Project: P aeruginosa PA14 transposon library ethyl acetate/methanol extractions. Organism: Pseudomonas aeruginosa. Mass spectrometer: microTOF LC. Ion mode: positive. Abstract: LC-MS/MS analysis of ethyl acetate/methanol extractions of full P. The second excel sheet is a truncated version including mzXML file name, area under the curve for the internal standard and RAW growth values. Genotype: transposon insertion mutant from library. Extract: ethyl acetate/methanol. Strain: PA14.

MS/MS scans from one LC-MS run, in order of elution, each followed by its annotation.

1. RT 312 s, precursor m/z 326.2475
139.052 : 1; 145.056 : 1; 146.025 : 1; 147.038 : 1; 158.061 : 1; 159.068 : 13; 160.069 : 1; 172.075 : 41 = C11H10NO+ loss of C11H22; 173.082 : 11; 182.092 : 1; 183.072 : 3; 184.075 : 10 = C12H10NO+ loss of C10H22; 185.085 : 4; 186.096 : 4; 187.093 : 1; 197.087 : 2; 198.092 : 12 = C13H12NO+ loss of C9H20; 199.097 : 3; 200.106 : 3 = C13H14NO+ loss of C9H18; 210.088 : 2; 212.098 : 1; 214.121 : 2; 224.110 : 2; 225.118 : 2; 256.174 : 1; 297.175 : 1; 324.232 : 28; 326.250 : 100 = C22H32NO+ (precursor)
What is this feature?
C22H32NO+; most likely C22H31NO as [M+H]+. No structure assigned. Estimated probability 0.94.
Candidates for C22H31NO [M+H]+, with the chance of each: 2-[(E)-tridec-4-enyl]-1H-quinolin-4-one, CCCCCCCCC=CCCCc1cc(=O)c2ccccc2[nH]1, p=0.30; none of these, p=0.70

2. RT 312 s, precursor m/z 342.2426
158.059 : 8 = C10H8NO+ loss of C12H24O; 159.068 : 29; 160.074 : 5 = C10H10NO+ loss of C12H22O; 162.059 : 4; 163.060 : 1; 172.077 : 16 = C11H10NO+ loss of C11H22O; 173.080 : 5; 174.053 : 2 = C10H8NO2+ loss of C12H24; 175.064 : 5; 176.070 : 3 = C10H10NO2+ loss of C12H22; 186.090 : 3 = C12H12NO+ loss of C10H20O; 188.069 : 3 = C11H10NO2+ loss of C11H22; 189.075 : 2; 198.090 : 2 = C13H12NO+ loss of C9H20O; 199.100 : 2; 200.104 : 4; 201.102 : 1; 211.093 : 1; 214.122 : 2 = C14H16NO+ loss of C8H16O; 228.136 : 2 = C15H18NO+ loss of C7H14O; 230.127 : 1; 240.231 : 1; 244.133 : 2 = C15H18NO2+ loss of C7H14; 258.159 : 2; 268.154 : 1; 324.232 : 9 = C22H30NO+ loss of H2O; 325.233 : 4; 342.243 : 100 = C22H32NO2+ (precursor)
Which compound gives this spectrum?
C22H32NO2+; most likely C22H31NO2 as [M+H]+. No structure assigned. Likely class: Quinolines and derivatives. Estimated probability 0.94.

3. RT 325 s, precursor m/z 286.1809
93.056 : 4; 105.033 : 3 = C7H5O+ loss of C11H19NO; 117.059 : 4; 133.055 : 3; 146.063 : 10; 147.072 : 5; 148.032 : 3; 158.059 : 7 = C10H8NO+ loss of C8H16O; 159.066 : 8; 160.063 : 4; 162.049 : 3; 172.077 : 3 = C11H10NO+ loss of C7H14O; 174.052 : 3; 175.062 : 42; 176.066 : 5; 185.082 : 8; 186.054 : 65 = C11H8NO2+ loss of C7H16; 188.071 : 18 = C11H10NO2+ loss of C7H14; 190.076 : 3; 196.062 : 6; 198.097 : 7; 200.076 : 10; 202.088 : 11 = C12H12NO2+ loss of C6H12; 212.076 : 3; 212.178 : 3; 216.086 : 3; 257.118 : 4; 286.180 : 100 = C18H24NO2+ (precursor)
What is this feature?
C18H24NO2+; most likely C18H23NO2 as [M+H]+. No structure assigned. Likely class: Quinolines and derivatives. Estimated probability 0.92.
Candidates for C18H23NO2 [M+H]+, with the chance of each: 1-hydroxy-2-(non-1-en-1-yl)quinolin-4-one, CCCCCCCC=Cc1cc(=O)c2ccccc2n1O, p=0.30; CCCCCCCC=Cc1[nH]c2ccccc2c(=O)c1O (in silico), p=0.12; none of these, p=0.58

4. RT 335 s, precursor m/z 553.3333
166.053 : 5; 169.044 : 12; 174.090 : 6; 177.004 : 7 = C5H5O7+; 187.055 : 10; 203.021 : 6; 203.095 : 5; 211.129 : 91 = C10H20NaO3+; 219.016 : 6 = C7H7O8+; 245.037 : 7; 253.115 : 6; 264.088 : 6; 286.180 : 5; 289.133 : 6; 299.108 : 10; 313.100 : 11; 323.130 : 6; 329.117 : 6 = C13H22NaO8+; 357.188 : 68; 358.191 : 8; 407.276 : 82 = C22H40NaO5+ loss of C6H10O4; 408.278 : 23; 409.174 : 9; 409.287 : 10; 423.238 : 6 = C21H36NaO7+ loss of C7H14O2; 437.229 : 8; 451.240 : 5; 553.333 : 100 = C28H50NaO9+ (precursor)
Identity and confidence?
C28H50NaO9+; most likely C28H50O9 as [M+Na]+. No structure assigned. Estimated probability 0.93.
Candidates for C28H50O9 [M+Na]+, with the chance of each: CCCCCCC=CCC(CC(=O)OC(CCCCCCC)CC(=O)O)OC1OC(C)C(O)C(O)C1O, p=0.12; CCCCCCCC=CC(CC(=O)O)OC(=O)CC(CCCCCCC)OC1OC(C)C(O)C(O)C1O (in silico), p=0.11; none of these, p=0.77

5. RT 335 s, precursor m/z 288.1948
133.053 : 3; 144.080 : 3 = C10H10N+ loss of C8H16O2; 146.058 : 6 = C9H8NO+ loss of C9H18O; 147.069 : 5; 158.061 : 6 = C10H8NO+ loss of C8H18O; 159.064 : 10; 162.056 : 5 = C9H8NO2+ loss of C9H18; 175.061 : 49; 176.070 : 13 = C10H10NO2+ loss of C8H16; 184.076 : 2; 185.074 : 3; 186.056 : 23; 186.176 : 3; 187.065 : 3; 188.072 : 7 = C11H10NO2+ loss of C7H16; 189.075 : 5; 196.071 : 3; 200.068 : 4; 201.092 : 3 = C13H13O2+ loss of C5H13N; 202.083 : 9; 228.144 : 3; 230.120 : 3 = C14H16NO2+ loss of C4H10; 231.076 : 2; 240.126 : 3; 241.134 : 2; 247.140 : 2; 286.182 : 44; 288.196 : 100 = C18H26NO2+ (precursor)
Annotation?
The ion is C18H26NO2+. Estimated probability 1.00.

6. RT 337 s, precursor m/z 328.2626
134.993 : 1; 147.010 : 1; 159.067 : 14; 160.073 : 2; 168.079 : 1 = C12H10N+ loss of C10H24O; 172.077 : 7 = C11H10NO+ loss of C11H24; 173.078 : 3; 177.004 : 1; 181.055 : 1; 184.073 : 1; 185.078 : 2; 186.088 : 2; 189.060 : 1; 214.102 : 1; 215.132 : 1; 217.071 : 1; 221.100 : 1; 225.118 : 1; 227.092 : 1; 228.138 : 2 = C15H18NO+ loss of C7H16; 245.104 : 1; 255.134 : 1; 263.122 : 2; 271.117 : 1; 273.139 : 4; 316.190 : 1; 326.252 : 3; 328.263 : 100 = C22H34NO+ (precursor)
What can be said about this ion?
The ion is C22H34NO+. Estimated probability 0.94.
Candidates for C22H33NO [M+H]+, with the chance of each: 2-Tridecyl-1H-quinolin-4-one, CCCCCCCCCCCCCc1cc(=O)c2ccccc2[nH]1, p=0.20; none of these, p=0.80

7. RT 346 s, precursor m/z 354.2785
149.018 : 1; 159.066 : 8; 160.077 : 1 = C10H10NO+ loss of C14H26; 172.075 : 25 = C11H10NO+ loss of C13H26; 173.081 : 2; 186.091 : 5 = C12H12NO+ loss of C12H24; 187.096 : 3; 194.130 : 1; 201.110 : 1; 209.033 : 1; 212.085 : 1; 214.125 : 3; 215.122 : 1; 225.041 : 1; 228.137 : 4 = C15H18NO+ loss of C9H18; 229.152 : 1; 244.162 : 1; 256.168 : 1 = C17H22NO+ loss of C7H14; 270.189 : 1; 284.217 : 2; 285.204 : 1; 293.075 : 1; 296.216 : 1; 298.227 : 2; 303.179 : 1; 336.148 : 1; 352.270 : 1; 354.280 : 100 = C24H36NO+ (precursor)
What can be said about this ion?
C24H36NO+; most likely C24H35NO as [M+H]+. No structure assigned. Estimated probability 0.94.
Candidates for C24H35NO [M+H]+, with the chance of each: CCCCCCCCC=CCCCCCc1cc(=O)c2ccccc2[nH]1 (in silico), p=0.12; none of these, p=0.88

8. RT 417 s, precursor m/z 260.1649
83.088 : 4; 129.054 : 3; 130.065 : 7 = C9H8N+ loss of C7H14O2; 133.045 : 4; 146.059 : 7 = C9H8NO+ loss of C7H14O; 147.066 : 7; 148.078 : 5; 155.062 : 3; 156.074 : 5; 158.055 : 9; 159.062 : 7; 161.072 : 5; 172.080 : 6; 174.054 : 7 = C10H8NO2+ loss of C6H14; 175.062 : 60; 176.063 : 8; 185.086 : 3; 186.062 : 3; 187.083 : 3; 188.075 : 16; 189.087 : 6; 200.104 : 6; 202.115 : 3; 208.121 : 3; 216.095 : 3; 218.143 : 4; 234.968 : 3; 260.165 : 100 = C16H22NO2+ (precursor)
What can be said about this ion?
C16H22NO2+; most likely C16H21NO2 as [M+H]+. No structure assigned. Estimated probability 0.98.
Candidates for C16H21NO2 [M+H]+, with the chance of each: 2-heptyl-3-hydroxy-4(1H)-Quinolone, CCCCCCCc1nc2ccccc2c(O)c1O, p=0.32; none of these, p=0.68

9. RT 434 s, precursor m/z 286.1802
104.049 : 2; 105.046 : 2; 116.054 : 2; 118.061 : 2; 119.074 : 2; 121.100 : 3; 146.060 : 3 = C9H8NO+ loss of C9H16O; 147.066 : 13; 159.065 : 11; 160.078 : 2; 162.052 : 2; 172.077 : 2; 174.054 : 7 = C10H8NO2+ loss of C8H16; 175.061 : 44; 176.072 : 6 = C10H10NO2+ loss of C8H14; 184.072 : 3; 186.054 : 65 = C11H8NO2+ loss of C7H16; 187.057 : 9; 188.072 : 15 = C11H10NO2+ loss of C7H14; 197.117 : 2; 198.090 : 10 = C13H12NO+ loss of C5H12O; 200.097 : 4; 202.086 : 4 = C12H12NO2+ loss of C6H12; 214.123 : 3 = C14H16NO+ loss of C4H8O; 230.119 : 2; 284.202 : 3; 284.293 : 2; 286.181 : 100 = C18H24NO2+ (precursor)
Annotation?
C18H24NO2+; most likely C18H23NO2 as [M+H]+. No structure assigned. Estimated probability 0.92.
Candidates for C18H23NO2 [M+H]+, with the chance of each: 1-hydroxy-2-(non-1-en-1-yl)quinolin-4-one, CCCCCCCC=Cc1cc(=O)c2ccccc2n1O, p=0.30; CCCCCCCC=Cc1[nH]c2ccccc2c(=O)c1O (in silico), p=0.12; none of these, p=0.58

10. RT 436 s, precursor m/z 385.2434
102.012 : 7; 103.016 : 3; 118.972 : 6 = C2H3N2S2+; 160.994 : 41; 161.996 : 3; 273.121 : 100 = C11H21N4S2+ loss of C8H16; 274.124 : 16; 275.118 : 7; 385.244 : 34 = C19H37N4S2+ (precursor)
What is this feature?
C19H37N4S2+; most likely C19H36N4S2 as [M+H]+. No structure assigned. Estimated probability 0.98.
Candidates for C19H36N4S2 [M+H]+, with the chance of each: 4,6-bis(octylsulfanyl)-1,3,5-triazin-2-amine, CCCCCCCCSc1nc(N)nc(SCCCCCCCC)n1, p=0.37; 6-(dioctylamino)-1H-1,3,5-triazine-2,4-dithione, CCCCCCCCN(CCCCCCCC)c1nc(=S)[nH]c(=S)[nH]1, p=0.11; 6-[bis(2-ethylhexyl)amino]-1H-1,3,5-triazine-2,4-dithione, CCCCC(CC)CN(CC(CC)CCCC)c1nc(=S)[nH]c(=S)[nH]1, p=0.08; CCCCC(CC)CSc1nc(N)nc(SCC(CC)CCCC)n1 (in silico), p=0.06; none of these, p=0.38

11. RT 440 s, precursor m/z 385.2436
102.011 : 27; 118.969 : 9; 160.995 : 23; 162.990 : 8; 200.108 : 7; 224.142 : 7; 273.123 : 100 = C11H21N4S2+ loss of C8H16; 274.130 : 12; 275.119 : 16; 286.187 : 5; 288.196 : 5; 382.271 : 9; 385.249 : 27 = C19H37N4S2+ (precursor)
What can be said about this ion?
C19H37N4S2+; most likely C19H36N4S2 as [M+H]+. No structure assigned. Estimated probability 0.95.
Candidates for C19H36N4S2 [M+H]+, with the chance of each: 4,6-bis(octylsulfanyl)-1,3,5-triazin-2-amine, CCCCCCCCSc1nc(N)nc(SCCCCCCCC)n1, p=0.37; 6-(dioctylamino)-1H-1,3,5-triazine-2,4-dithione, CCCCCCCCN(CCCCCCCC)c1nc(=S)[nH]c(=S)[nH]1, p=0.11; 6-[bis(2-ethylhexyl)amino]-1H-1,3,5-triazine-2,4-dithione, CCCCC(CC)CN(CC(CC)CCCC)c1nc(=S)[nH]c(=S)[nH]1, p=0.08; CCCCC(CC)CSc1nc(N)nc(SCC(CC)CCCC)n1 (in silico), p=0.06; none of these, p=0.38
